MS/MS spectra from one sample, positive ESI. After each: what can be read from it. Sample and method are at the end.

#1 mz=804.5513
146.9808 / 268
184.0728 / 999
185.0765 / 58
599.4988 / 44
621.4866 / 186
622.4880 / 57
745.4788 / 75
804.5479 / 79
[M+H]+ of PC 38:7, C46H78NO8P. Estimated probability 0.94. RT = 9.2 min

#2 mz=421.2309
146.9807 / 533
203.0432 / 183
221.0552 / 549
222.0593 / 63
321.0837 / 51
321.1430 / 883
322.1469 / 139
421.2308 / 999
C18H39NaO7P+; most likely C18H39O7P as [M+Na]+. No structure assigned. Class: Organic phosphoric acids and derivatives. Estimated probability 0.98. RT = 9.4 min.
Structure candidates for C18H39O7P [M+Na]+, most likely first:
- Tri(butoxyethyl)phosphate, CCCCOCCOP(=O)(OCCOCCCC)OCCOCCCC 0.17
- not listed 0.83

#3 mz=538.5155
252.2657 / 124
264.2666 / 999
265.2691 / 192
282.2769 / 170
Fragments: 282.2769 C18H36NO+, 264.2666 C18H34N+. ceramide; Cer 18:1;O2/16:0; C34H67NO3; [M+H]+. RT = 9.4 min

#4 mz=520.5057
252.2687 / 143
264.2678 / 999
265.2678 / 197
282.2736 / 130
Peaks explained: 264.2678 C18H34N+, 252.2687 C17H34N+. ceramide; Cer 18:1;O2/16:0; C34H67NO3; [M+H-H2O]+. RT = 9.4 min

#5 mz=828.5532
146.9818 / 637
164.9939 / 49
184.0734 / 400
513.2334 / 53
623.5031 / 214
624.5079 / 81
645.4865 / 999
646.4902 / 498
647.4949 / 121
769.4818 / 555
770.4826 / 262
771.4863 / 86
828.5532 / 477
Ion formula C46H80NNaO8P+; adduct and structure open. Class: Glycerophospholipids. Estimated probability 0.98. RT = 9.5 min

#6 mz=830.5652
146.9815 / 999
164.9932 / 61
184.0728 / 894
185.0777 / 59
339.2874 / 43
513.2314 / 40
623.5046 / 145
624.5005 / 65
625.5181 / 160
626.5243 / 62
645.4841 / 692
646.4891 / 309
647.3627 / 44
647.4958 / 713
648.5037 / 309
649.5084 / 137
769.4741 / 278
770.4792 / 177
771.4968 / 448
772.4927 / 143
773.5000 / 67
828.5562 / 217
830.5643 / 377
[M+Na]+ of PC 38:5, C46H82NO8P. Estimated probability 0.92. RT = 9.7 min

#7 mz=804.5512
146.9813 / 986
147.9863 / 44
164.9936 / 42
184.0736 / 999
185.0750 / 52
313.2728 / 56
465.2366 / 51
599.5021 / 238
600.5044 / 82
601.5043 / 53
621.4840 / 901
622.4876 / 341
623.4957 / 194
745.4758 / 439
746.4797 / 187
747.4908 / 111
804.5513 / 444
Assigned ions: 747.4908 C41H73NaO8P+, 745.4758 C41H71NaO8P+, 146.9813 C2H5NaO4P+. Ion formula C44H80NNaO8P+; adduct and structure open. Class: Glycerophospholipids. Estimated probability 0.98. RT = 10.4 min

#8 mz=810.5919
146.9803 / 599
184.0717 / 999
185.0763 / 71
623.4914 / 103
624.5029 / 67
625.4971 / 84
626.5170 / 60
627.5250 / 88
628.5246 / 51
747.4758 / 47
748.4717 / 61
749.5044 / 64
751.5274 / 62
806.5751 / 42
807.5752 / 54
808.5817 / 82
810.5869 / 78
C46H85NO8P+; most likely C46H84NO8P as [M+H]+. No structure assigned. Class: Glycerophospholipids. Estimated probability 0.92. RT = 11.1 min

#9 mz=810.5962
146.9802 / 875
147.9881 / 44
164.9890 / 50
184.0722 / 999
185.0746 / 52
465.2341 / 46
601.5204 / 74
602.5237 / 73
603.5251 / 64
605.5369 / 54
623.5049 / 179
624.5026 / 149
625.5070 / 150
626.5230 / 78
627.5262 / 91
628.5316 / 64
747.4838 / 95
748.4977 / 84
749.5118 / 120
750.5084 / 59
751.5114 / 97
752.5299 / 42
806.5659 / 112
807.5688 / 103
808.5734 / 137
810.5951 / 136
C46H85NO8P+; most likely C46H84NO8P as [M+H]+. No structure assigned. Class: Glycerophospholipids. Estimated probability 0.90. RT = 11.6 min

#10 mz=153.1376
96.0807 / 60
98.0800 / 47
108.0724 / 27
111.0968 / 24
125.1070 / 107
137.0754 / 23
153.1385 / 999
Fragments: 125.1070 C7H13N2+, 96.0807 C6H10N+. Ion formula C9H17N2+; adduct and structure open. Class: Azepanes. Estimated probability 1.00. RT = 12.1 min

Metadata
Source given for the study: animalia
Mass spectrometer: maXis
Preparation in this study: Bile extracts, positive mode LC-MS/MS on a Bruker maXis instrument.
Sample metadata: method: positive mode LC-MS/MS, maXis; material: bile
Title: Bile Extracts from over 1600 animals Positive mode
